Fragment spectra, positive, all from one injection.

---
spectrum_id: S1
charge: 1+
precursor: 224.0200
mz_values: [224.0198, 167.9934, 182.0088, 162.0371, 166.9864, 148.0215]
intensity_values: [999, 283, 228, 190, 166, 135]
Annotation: Likely formula C10H9NOS2 ([M+H]+, ion C10H10NOS2+). RT = 622 s.
Ranked candidates for C10H9NOS2 [M+H]+: 1-(1,3-benzothiazol-2-ylsulfanyl)propan-2-one, CC(=O)CSc1nc2ccccc2s1 (0.61); not listed (0.39)
Peaks: 148.0215 C8H6NS+; 162.0371 C9H8NS+; 166.9864 C7H5NS2+•; 167.9934 C7H6NS2+; 182.0088 C8H8NS2+; 224.0198 precursor

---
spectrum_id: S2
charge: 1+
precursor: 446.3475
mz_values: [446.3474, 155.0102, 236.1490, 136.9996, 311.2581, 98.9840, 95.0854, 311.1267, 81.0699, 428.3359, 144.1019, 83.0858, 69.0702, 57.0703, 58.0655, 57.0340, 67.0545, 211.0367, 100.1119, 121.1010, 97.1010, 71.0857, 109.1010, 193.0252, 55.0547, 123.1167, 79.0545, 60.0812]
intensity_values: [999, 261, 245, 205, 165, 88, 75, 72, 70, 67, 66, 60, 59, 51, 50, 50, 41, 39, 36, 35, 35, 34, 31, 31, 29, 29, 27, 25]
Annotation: Lipid: LDGTS 14:0 (C24H47NO6, [M+H]+). RT = 151 s.
Peaks: 55.0547 C4H7+; 57.0340 C3H5O+; 57.0703 C4H9+; 58.0655 C3H8N+; 67.0545 C5H7+; 69.0702 C5H9+; 71.0857 C5H11+; 79.0545 C6H7+; 81.0699 C6H9+; 83.0858 C6H11+; 95.0854 C7H11+; 97.1010 C7H13+; 100.1119 C6H14N+; 109.1010 C8H13+; 121.1010 C9H13+; 123.1167 C9H15+; 144.1019 C7H14NO2+; 236.1490 C10H22NO5+; 311.2581 C19H35O3+; 428.3359 C24H46NO5+; 446.3474 precursor

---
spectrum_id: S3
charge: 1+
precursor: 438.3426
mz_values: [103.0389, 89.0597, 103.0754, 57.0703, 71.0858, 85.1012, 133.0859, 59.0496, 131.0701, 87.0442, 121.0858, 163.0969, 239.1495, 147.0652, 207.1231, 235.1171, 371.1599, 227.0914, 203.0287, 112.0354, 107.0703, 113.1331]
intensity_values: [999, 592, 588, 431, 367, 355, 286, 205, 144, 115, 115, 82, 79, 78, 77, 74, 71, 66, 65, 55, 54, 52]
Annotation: Likely formula C22H44O7 ([M+NH4]+, ion C22H48NO7+). RT = 161 s.
Ranked candidates for C22H44O7 [M+NH4]+: 3,6,9,12,15-Pentaoxaheptacosanoicacid, CCCCCCCCCCCCOCCOCCOCCOCCOCC(=O)O (0.30); CCCCCCCCCCCCOC(=O)COCCOCCOCCOCCO (in silico) (0.04); not listed (0.66)
Peaks: 57.0703 C4H9+; 59.0496 C3H7O+; 71.0858 C5H11+; 85.1012 C6H13+; 87.0442 C4H7O2+; 89.0597 C4H9O2+; 103.0389 C4H7O3+; 103.0754 C5H11O2+; 107.0703 C4H11O3+; 113.1331 C8H17+; 121.0858 C5H13O3+; 131.0701 C6H11O3+; 133.0859 C6H13O3+; 147.0652 C6H11O4+; 163.0969 C7H15O4+; 207.1231 C9H19O5+; 235.1171 C10H19O6+; 239.1495 C10H23O6+

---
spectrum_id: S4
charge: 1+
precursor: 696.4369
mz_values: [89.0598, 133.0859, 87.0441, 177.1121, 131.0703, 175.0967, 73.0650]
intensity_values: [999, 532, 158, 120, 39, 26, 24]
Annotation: HO-PEG15-OH, OCCOCCOCCOCCOCCOCCOCCOCCOCCOCCOCCOCCOCCOCCOCCO or a close isomer (C30H62O16, [M+NH4]+). Class: Organooxygen compounds. RT = 121 s.
Ranked candidates for C30H62O16 [M+NH4]+: HO-PEG15-OH, OCCOCCOCCOCCOCCOCCOCCOCCOCCOCCOCCOCCOCCOCCOCCO (0.45); not listed (0.55)
Peaks: 87.0441 C4H7O2+; 89.0598 C4H9O2+; 133.0859 C6H13O3+; 177.1121 C8H17O4+

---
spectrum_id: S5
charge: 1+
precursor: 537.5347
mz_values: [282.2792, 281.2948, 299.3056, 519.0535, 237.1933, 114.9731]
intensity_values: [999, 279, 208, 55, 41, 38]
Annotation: Likely formula C34H68N2O2 ([M+H]+, ion C34H69N2O2+). Class: Fatty Acyls. RT = 167 s.
Ranked candidates for C34H68N2O2 [M+H]+: N-[2-(hexadecanoylamino)ethyl]hexadecanamide, CCCCCCCCCCCCCCCC(=O)NCCNC(=O)CCCCCCCCCCCCCCC (0.53); 2-hexyl-N-[2-(2-hexyldecanoylamino)ethyl]decanamide, CCCCCCCCC(CCCCCC)C(=O)NCCNC(=O)C(CCCCCC)CCCCCCCC (0.04); not listed (0.43)
Peaks: 281.2948 C18H37N2+; 282.2792 C18H36NO+; 299.3056 C18H39N2O+

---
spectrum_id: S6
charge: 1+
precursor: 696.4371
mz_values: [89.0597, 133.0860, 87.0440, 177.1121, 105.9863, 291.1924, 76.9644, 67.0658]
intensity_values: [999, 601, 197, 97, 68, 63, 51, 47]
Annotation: HO-PEG15-OH, OCCOCCOCCOCCOCCOCCOCCOCCOCCOCCOCCOCCOCCOCCOCCO or a close isomer (C30H62O16, [M+NH4]+). Class: Organooxygen compounds. RT = 601 s.
Ranked candidates for C30H62O16 [M+NH4]+: HO-PEG15-OH, OCCOCCOCCOCCOCCOCCOCCOCCOCCOCCOCCOCCOCCOCCOCCO (0.44); not listed (0.56)
Peaks: 87.0440 C4H7O2+; 89.0597 C4H9O2+; 133.0860 C6H13O3+; 177.1121 C8H17O4+

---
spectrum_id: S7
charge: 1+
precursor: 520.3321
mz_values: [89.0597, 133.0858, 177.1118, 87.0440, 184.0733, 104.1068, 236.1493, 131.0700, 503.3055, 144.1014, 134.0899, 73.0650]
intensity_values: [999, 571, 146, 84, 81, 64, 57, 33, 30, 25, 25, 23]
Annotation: Composition C22H50NO12+; not identified further. Class: Organooxygen compounds. RT = 149 s.
Peaks: 87.0440 C4H7O2+; 89.0597 C4H9O2+; 133.0858 C6H13O3+; 177.1118 C8H17O4+; 236.1493 C10H22NO5+

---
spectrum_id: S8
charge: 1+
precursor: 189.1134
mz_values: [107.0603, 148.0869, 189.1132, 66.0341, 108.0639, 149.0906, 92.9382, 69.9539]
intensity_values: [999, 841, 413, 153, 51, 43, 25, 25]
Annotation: Composition C10H13N4+; not identified further. RT = 831 s.
Peaks: 66.0341 C4H4N+; 107.0603 C6H7N2+; 148.0869 C8H10N3+; 189.1132 precursor

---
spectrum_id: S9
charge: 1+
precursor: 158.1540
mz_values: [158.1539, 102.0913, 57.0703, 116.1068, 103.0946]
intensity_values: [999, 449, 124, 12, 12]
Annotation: Likely formula C9H19NO ([M+H]+, ion C9H20NO+). RT = 140 s.
Peaks: 57.0703 C4H9+; 102.0913 C5H12NO+; 158.1539 precursor

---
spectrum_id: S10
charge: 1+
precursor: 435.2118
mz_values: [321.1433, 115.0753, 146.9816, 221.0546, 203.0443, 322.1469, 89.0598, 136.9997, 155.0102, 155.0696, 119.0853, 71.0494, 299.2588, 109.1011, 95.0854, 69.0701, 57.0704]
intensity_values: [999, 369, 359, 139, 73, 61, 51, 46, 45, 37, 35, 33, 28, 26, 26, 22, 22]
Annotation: Likely formula C18H37O8P ([M+Na]+, ion C18H37NaO8P+). Class: Organic phosphoric acids and derivatives. RT = 152 s.
Ranked candidates for C18H37O8P [M+Na]+: bis(2-butoxyethyl) 2-(4-oxobutoxy)ethyl phosphate, CCCCOCCOP(=O)(OCCOCCCC)OCCOCCCC=O (0.11); CCCCOCCOP(=O)(OCCOCCCC)OCCOC(=O)CCC (in silico) (0.08); CCCCOCCOP(=O)(OCCOCCCC)OCCOC(=O)C(C)C (in silico) (0.03); not listed (0.78)
Peaks: 89.0598 C4H9O2+; 115.0753 C6H11O2+; 146.9816 C2H5NaO4P+; 203.0443 C6H13NaO4P+; 221.0546 C6H15NaO5P+; 321.1433 C12H27NaO6P+

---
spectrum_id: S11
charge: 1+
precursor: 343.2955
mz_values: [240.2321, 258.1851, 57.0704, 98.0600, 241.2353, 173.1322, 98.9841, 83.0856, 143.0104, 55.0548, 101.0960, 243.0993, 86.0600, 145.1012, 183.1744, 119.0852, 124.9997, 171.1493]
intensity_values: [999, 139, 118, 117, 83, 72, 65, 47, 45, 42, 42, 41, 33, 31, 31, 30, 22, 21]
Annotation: [M+H]+ of C19H38N2O3. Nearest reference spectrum Lauramidopropyl betaine, C(=O)([O-])C[N+](C)(C)CCCNC(=O)CCCCCCCCCCC; the fit is partial, so an isomer is as likely. The spectrum does not place double bonds or branches. Belongs to Carboxylic acids and derivatives. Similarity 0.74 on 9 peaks. RT = 139 s.
Peaks: 57.0704 C4H9+; 83.0856 C6H11+; 183.1744 C12H23O+; 240.2321 C15H30NO+

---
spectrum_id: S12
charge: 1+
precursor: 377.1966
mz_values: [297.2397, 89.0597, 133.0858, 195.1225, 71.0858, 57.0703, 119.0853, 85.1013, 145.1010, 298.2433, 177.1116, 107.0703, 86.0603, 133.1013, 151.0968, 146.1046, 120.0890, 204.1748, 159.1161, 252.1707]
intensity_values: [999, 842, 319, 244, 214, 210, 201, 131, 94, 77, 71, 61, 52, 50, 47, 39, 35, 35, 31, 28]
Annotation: Likely formula C16H34O6S ([M+Na]+, ion C16H34NaO6S+). Class: Organic sulfuric acids and derivatives. RT = 165 s.
Ranked candidates for C16H34O6S [M+Na]+: 2-(2-dodecoxyethoxy)ethyl hydrogen sulfate, CCCCCCCCCCCCOCCOCCOS(=O)(=O)O (0.48); not listed (0.52)
Peaks: 57.0703 C4H9+; 71.0858 C5H11+; 85.1013 C6H13+; 89.0597 C4H9O2+; 107.0703 C4H11O3+; 119.0853 C9H11+; 133.0858 C6H13O3+; 133.1013 C10H13+; 145.1010 C11H13+; 151.0968 C6H15O4+; 177.1116 C8H17O4+; 195.1225 C8H19O5+; 297.2397 C16H34NaO3+

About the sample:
Source given for the study: environmental samples
Mass spectrometer: Q Exactive
Sample: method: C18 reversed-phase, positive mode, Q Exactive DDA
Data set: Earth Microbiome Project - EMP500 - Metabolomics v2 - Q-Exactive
